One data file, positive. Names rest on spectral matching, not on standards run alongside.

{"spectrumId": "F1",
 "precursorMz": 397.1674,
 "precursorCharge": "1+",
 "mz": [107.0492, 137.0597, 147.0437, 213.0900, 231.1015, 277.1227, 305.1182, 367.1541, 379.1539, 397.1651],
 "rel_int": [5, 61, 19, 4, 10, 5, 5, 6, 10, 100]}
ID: Not annotated. It comes off at 3.4 min.

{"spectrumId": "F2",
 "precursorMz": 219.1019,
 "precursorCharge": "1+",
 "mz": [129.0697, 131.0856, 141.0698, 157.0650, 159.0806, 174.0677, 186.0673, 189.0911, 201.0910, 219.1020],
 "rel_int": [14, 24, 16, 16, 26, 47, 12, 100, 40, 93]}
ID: Fragments: 201.0910 C13H13O2+, 189.0911 C12H13O2+, 159.0806 C11H11O+. Composition C13H15O3+; not identified further. It comes off at 3.4 min.

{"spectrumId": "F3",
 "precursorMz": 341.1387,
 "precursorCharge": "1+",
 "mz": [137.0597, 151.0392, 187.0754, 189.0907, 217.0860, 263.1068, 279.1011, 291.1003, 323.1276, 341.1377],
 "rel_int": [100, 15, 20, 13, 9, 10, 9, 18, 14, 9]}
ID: Fragments: 323.1276 C20H19O4+, 263.1068 C18H15O2+, 189.0907 C12H13O2+, 187.0754 C12H11O2+, 151.0392 C8H7O3+, 137.0597 C8H9O2+. Composition C20H21O5+; not identified further. It comes off at 3.5 min.

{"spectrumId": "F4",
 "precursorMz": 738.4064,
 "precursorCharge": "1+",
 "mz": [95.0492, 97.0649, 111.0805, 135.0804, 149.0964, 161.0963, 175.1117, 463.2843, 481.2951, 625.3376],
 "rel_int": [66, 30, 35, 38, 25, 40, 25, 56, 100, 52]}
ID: Fragment formulas: 481.2951 C30H41O5+, 95.0492 C6H7O+. Formula C38H56O13, ion [M+NH4]+. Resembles Cucurbitacin B 2-O-beta-D-glucoside (CC(=O)OC(C)(C)C=CC(=O)C(C)(O)C1C(O)CC2(C)C3CC=C4C(CC(OC5OC(CO)C(O)C(O)C5O)C(=O)C4(C)C)C3(C)C(=O)CC12C) but not peak for peak; possibly an isomer. Compound class: Lipids and lipid-like molecules / Steroids and steroid derivatives. It comes off at 3.5 min.

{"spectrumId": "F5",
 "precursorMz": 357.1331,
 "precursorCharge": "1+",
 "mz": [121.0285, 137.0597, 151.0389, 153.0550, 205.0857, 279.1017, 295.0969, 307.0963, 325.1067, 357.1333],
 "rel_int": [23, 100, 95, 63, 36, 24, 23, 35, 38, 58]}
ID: Main product ions: 325.1067 C19H17O5+, 307.0963 C19H15O4+, 205.0857 C12H13O3+, 153.0550 C8H9O3+, 151.0389 C8H7O3+, 137.0597 C8H9O2+. Composition C20H21O6+; not identified further. May be an in-source fragment. It comes off at 3.5 min.

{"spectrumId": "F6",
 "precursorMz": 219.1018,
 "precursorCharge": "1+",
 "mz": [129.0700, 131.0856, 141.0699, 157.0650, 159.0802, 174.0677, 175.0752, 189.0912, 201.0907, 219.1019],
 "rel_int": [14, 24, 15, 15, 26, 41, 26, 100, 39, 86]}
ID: Assigned ions: 201.0907 C13H13O2+, 189.0912 C12H13O2+, 159.0802 C11H11O+. Composition C13H15O3+; not identified further. It comes off at 3.5 min.

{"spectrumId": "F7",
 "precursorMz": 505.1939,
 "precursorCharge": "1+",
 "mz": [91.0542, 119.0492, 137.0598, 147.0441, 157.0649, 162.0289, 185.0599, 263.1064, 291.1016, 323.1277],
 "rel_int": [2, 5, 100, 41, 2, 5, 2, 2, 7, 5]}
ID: Unknown. It comes off at 3.5 min.

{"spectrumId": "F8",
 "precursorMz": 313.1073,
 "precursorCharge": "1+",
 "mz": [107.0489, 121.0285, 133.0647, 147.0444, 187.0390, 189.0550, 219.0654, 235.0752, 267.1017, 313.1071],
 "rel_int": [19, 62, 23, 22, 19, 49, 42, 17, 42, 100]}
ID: Peaks explained: 267.1017 C17H15O3+, 219.0654 C12H11O4+, 189.0550 C11H9O3+, 147.0444 C9H7O2+, 133.0647 C9H9O+, 121.0285 C7H5O2+. Composition C18H17O5+; not identified further. It comes off at 3.5 min.

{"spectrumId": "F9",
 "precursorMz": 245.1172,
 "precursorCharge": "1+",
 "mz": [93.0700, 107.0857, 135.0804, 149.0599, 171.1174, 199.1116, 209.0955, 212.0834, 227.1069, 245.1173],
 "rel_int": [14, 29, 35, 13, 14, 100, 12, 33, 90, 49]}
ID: Fragments: 227.1069 C15H15O2+, 199.1116 C14H15O+, 135.0804 C9H11O+. Composition C15H17O3+; not identified further. It comes off at 3.6 min.

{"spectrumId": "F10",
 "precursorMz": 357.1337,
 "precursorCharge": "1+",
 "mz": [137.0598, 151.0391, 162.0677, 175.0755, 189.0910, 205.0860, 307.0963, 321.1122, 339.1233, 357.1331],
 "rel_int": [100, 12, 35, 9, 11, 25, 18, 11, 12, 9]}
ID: Main product ions: 205.0860 C12H13O3+, 137.0598 C8H9O2+. Composition C20H21O6+; not identified further. It comes off at 3.6 min.

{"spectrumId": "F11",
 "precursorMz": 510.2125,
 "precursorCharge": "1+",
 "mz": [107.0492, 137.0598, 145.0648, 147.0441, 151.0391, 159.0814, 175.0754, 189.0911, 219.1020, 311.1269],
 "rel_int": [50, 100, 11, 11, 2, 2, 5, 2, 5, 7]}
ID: Peaks explained: 137.0598 C8H9O2+, 107.0492 C7H7O+. Composition C28H32NO8+; not identified further. It comes off at 3.6 min.

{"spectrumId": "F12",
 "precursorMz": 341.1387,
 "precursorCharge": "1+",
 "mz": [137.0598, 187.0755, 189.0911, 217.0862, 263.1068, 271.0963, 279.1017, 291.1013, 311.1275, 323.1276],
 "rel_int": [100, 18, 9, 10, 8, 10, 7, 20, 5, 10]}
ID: Peaks explained: 291.1013 C19H15O3+, 187.0755 C12H11O2+, 137.0598 C8H9O2+. Composition C20H21O5+; not identified further. It comes off at 3.7 min.

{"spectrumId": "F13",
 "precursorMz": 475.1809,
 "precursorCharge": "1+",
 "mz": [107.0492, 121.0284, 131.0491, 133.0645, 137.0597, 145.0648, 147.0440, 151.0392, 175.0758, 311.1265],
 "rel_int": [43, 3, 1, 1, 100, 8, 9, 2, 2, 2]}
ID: Main product ions: 137.0597 C8H9O2+, 107.0492 C7H7O+. Tentative composition C21H31O12+. It comes off at 3.7 min.

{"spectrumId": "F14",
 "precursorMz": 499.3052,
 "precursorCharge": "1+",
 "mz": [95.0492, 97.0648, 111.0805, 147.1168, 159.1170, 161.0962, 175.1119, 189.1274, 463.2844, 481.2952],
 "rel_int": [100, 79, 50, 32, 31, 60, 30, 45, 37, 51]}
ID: Main product ions: 97.0648 C6H9O+, 95.0492 C6H7O+. Composition C30H43O6+; not identified further. Class: Steroids and steroid derivatives. It comes off at 3.7 min.

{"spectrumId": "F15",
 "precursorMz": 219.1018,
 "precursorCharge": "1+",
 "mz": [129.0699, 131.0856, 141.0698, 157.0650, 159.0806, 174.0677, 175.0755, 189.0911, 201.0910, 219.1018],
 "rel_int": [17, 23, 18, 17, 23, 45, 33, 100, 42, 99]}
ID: Fragments: 201.0910 C13H13O2+, 189.0911 C12H13O2+. Composition C13H15O3+; not identified further. It comes off at 3.7 min.

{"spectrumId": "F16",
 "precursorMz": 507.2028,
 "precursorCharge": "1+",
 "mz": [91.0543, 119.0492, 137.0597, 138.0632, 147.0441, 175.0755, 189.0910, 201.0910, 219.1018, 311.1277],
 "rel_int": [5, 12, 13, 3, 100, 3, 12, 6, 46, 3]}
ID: Level 2: Lariciresinol p-coumarate | C29H30O8 | [M+H]+ | COc1cc(CC2COC(c3ccc(O)c(OC)c3)C2COC(=O)C=Cc2ccc(O)cc2)ccc1O. (Lignans, neolignans and related compounds / Furanoid lignans). It comes off at 3.8 min.

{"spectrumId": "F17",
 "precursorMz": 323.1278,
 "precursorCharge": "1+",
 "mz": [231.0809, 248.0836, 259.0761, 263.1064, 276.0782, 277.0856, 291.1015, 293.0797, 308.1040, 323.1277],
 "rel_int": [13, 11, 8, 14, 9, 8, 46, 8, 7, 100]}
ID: Fragments: 291.1015 C19H15O3+, 277.0856 C18H13O3+, 263.1064 C18H15O2+, 231.0809 C17H11O+. Composition C20H19O4+; not identified further. It comes off at 3.8 min.

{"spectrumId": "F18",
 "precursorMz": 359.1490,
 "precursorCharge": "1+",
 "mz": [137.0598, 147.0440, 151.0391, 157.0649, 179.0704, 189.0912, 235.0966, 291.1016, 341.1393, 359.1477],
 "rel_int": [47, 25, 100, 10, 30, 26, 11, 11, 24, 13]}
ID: Assigned ions: 189.0912 C12H13O2+, 179.0704 C10H11O3+, 151.0391 C8H7O3+, 137.0598 C8H9O2+. Composition C20H23O6+; not identified further. It comes off at 3.8 min.

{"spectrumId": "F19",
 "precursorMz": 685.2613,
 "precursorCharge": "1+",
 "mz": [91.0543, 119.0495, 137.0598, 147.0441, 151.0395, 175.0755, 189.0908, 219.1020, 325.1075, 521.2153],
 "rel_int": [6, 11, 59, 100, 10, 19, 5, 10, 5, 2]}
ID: Peaks explained: 175.0755 C11H11O2+, 147.0441 C9H7O2+, 137.0598 C8H9O2+. Composition C39H41O11+; not identified further. It comes off at 3.8 min.

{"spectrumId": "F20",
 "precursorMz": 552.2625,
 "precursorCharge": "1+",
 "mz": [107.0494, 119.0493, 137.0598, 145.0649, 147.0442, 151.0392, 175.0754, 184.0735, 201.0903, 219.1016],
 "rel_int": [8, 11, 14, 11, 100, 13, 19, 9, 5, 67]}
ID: No confident match or formula. It comes off at 3.8 min.

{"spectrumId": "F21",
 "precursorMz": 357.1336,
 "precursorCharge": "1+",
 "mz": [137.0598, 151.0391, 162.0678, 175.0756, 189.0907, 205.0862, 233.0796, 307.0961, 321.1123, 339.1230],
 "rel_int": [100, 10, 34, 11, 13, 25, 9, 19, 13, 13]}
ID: Fragments: 339.1230 C20H19O5+, 321.1123 C20H17O4+, 307.0961 C19H15O4+, 205.0862 C12H13O3+, 189.0907 C12H13O2+, 137.0598 C8H9O2+. Composition C20H21O6+; not identified further. It comes off at 3.8 min.

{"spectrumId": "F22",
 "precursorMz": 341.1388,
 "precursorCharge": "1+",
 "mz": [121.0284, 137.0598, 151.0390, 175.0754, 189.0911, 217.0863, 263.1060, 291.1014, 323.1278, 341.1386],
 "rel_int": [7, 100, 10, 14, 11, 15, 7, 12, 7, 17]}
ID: Assigned ions: 217.0863 C13H13O3+, 175.0754 C11H11O2+, 137.0598 C8H9O2+. Composition C20H21O5+; not identified further. It comes off at 3.8 min.

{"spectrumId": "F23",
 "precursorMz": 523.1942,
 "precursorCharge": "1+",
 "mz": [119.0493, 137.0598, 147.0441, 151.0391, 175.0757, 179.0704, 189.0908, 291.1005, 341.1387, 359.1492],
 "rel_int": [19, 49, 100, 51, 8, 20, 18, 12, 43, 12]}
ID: Assigned ions: 341.1387 C20H21O5+, 179.0704 C10H11O3+, 151.0391 C8H7O3+, 147.0441 C9H7O2+, 137.0598 C8H9O2+, 119.0493 C8H7O+. Likely formula C29H30O9 ([M+H]+, ion C29H31O9+). It comes off at 3.8 min.

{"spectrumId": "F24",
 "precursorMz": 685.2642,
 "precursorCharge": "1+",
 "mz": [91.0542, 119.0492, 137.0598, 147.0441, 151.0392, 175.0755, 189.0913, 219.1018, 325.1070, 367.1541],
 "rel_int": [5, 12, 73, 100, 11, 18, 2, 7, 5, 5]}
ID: Fragments: 147.0441 C9H7O2+, 137.0598 C8H9O2+. Likely formula C39H40O11 ([M+H]+, ion C39H41O11+). It comes off at 3.8 min.

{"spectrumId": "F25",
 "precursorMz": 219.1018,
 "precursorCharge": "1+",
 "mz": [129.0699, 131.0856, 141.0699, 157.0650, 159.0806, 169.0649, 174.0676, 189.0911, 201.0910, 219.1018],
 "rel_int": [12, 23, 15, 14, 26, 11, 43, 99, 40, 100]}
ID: Fragment formulas: 201.0910 C13H13O2+, 189.0911 C12H13O2+, 159.0806 C11H11O+, 131.0856 C10H11+. Composition C13H15O3+; not identified further. Possibly an in-source product of F20. It comes off at 3.8 min.

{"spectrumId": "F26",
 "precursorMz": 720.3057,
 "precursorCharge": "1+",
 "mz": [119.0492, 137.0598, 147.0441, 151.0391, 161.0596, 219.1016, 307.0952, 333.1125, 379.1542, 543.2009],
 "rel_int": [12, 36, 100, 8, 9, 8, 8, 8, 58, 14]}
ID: Assigned ions: 379.1542 C23H23O5+, 147.0441 C9H7O2+, 137.0598 C8H9O2+. Likely formula C39H42O12 ([M+NH4]+, ion C39H46NO12+). It comes off at 3.9 min.

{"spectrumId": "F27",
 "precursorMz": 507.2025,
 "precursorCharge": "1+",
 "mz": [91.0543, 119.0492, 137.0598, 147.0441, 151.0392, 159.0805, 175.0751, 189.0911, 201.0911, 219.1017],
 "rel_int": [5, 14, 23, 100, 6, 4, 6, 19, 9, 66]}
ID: Characteristic ions: 147.0441 coumaroyl acylium. C29H30O8, seen as [M+H]+. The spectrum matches Lariciresinol p-coumarate, c1cc(O)ccc1C=CC(=O)OCC1C(Cc2ccc(O)c(OC)c2)COC1c1ccc(O)c(OC)c1 (MSI level 2). Belongs to Furanoid lignans. It comes off at 3.9 min.

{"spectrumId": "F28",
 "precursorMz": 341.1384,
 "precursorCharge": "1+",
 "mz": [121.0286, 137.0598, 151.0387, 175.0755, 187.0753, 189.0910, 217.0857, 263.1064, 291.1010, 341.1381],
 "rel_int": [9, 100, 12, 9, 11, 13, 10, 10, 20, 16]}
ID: Peaks explained: 291.1010 C19H15O3+, 189.0910 C12H13O2+, 151.0387 C8H7O3+, 137.0598 C8H9O2+. Composition C20H21O5+; not identified further. May be an in-source fragment. It comes off at 3.9 min.

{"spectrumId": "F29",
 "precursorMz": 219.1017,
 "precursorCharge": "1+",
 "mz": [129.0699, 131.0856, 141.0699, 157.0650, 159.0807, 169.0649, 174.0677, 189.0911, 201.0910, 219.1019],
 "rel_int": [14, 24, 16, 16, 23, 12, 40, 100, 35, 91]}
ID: Fragment formulas: 201.0910 C13H13O2+, 189.0911 C12H13O2+, 131.0856 C10H11+. Composition C13H15O3+; not identified further. It comes off at 3.9 min.

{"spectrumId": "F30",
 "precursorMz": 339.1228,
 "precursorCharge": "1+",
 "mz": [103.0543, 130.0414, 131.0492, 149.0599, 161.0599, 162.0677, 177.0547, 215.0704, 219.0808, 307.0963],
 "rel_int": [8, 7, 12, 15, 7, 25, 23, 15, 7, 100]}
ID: Main product ions: 307.0963 C19H15O4+, 215.0704 C13H11O3+, 177.0547 C10H9O3+, 149.0599 C9H9O2+. Composition C20H19O5+; not identified further. It comes off at 3.9 min.

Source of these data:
Source: Cucumis melo
MS platform: Q Exactive
Study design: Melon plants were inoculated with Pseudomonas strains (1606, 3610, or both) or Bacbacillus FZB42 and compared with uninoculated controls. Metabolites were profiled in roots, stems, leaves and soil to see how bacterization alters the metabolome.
This injection: material: root; treatment: Bacillus FZB42
Project: bacterized plants
